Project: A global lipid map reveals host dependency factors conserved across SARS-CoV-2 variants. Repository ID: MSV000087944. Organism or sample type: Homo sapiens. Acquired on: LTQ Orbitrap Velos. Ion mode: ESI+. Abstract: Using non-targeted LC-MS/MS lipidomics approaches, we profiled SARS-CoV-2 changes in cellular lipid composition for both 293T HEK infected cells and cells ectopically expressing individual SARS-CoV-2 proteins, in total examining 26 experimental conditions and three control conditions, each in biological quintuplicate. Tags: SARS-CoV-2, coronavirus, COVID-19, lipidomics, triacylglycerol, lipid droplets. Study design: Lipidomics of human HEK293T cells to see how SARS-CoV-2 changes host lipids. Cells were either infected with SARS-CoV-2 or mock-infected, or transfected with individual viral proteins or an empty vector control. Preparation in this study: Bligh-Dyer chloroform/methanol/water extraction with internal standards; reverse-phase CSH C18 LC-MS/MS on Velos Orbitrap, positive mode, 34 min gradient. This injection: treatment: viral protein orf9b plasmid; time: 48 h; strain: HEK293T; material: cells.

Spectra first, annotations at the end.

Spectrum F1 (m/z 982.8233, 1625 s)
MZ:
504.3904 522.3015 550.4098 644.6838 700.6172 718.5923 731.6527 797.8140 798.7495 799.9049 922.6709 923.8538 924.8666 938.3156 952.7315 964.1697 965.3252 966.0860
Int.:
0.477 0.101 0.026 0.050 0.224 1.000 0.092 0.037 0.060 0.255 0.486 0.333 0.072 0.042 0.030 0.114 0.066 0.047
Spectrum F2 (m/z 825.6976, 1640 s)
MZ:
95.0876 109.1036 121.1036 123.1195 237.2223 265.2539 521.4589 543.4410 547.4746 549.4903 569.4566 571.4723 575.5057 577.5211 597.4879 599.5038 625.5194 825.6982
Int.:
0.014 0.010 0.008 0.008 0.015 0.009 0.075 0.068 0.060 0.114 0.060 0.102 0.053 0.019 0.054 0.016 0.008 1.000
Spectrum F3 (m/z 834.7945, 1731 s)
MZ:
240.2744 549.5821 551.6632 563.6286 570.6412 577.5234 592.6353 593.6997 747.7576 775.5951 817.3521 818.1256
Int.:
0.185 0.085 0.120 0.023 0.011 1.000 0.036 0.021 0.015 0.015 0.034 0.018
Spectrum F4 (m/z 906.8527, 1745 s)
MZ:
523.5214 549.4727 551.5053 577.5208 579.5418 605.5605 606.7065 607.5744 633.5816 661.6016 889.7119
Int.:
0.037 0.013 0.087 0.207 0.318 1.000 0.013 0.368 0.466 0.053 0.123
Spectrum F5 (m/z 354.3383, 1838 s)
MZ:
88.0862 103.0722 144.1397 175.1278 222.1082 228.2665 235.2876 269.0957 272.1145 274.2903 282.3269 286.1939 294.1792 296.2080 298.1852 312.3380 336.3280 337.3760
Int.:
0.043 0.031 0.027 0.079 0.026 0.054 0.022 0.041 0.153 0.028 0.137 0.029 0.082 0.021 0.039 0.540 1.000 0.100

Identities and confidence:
F1 (982.8233): The ion is C58H113NO8P+. This ion alone may not settle the call.
Peak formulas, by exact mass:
- 731.6527 C47H88O3P+
F2 (825.6976): Likely formula C51H94O6 ([M+Na]+, ion C51H94NaO6+).
Peak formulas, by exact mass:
- 825.6982 C51H94NaO6+ precursor
- 625.5194 C39H70NaO4+
- 597.4879 C37H66NaO4+
- 571.4723 C35H64NaO4+
- 569.4566 C35H62NaO4+
- 549.4903 C35H65O4+
- 547.4746 C35H63O4+
- 543.4410 C33H60NaO4+
- 521.4589 C33H61O4+
- 265.2539 C18H33O+
- 237.2223 C16H29O+
F3 (834.7945): Tentative composition C53H104NO5+.
Peak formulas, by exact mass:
- 577.5234 C37H69O4+
F4 (906.8527): [M+NH4]+ of TG 54:1, C57H108O6 (rule-based lipid annotation). Only the total of carbons and double bonds is known.
Peak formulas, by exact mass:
- 577.5208 C37H69O4+
- 551.5053 C35H67O4+
F5 (354.3383): The ion is C22H44NO2+.
Peak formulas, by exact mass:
- 336.3280 C22H42NO+
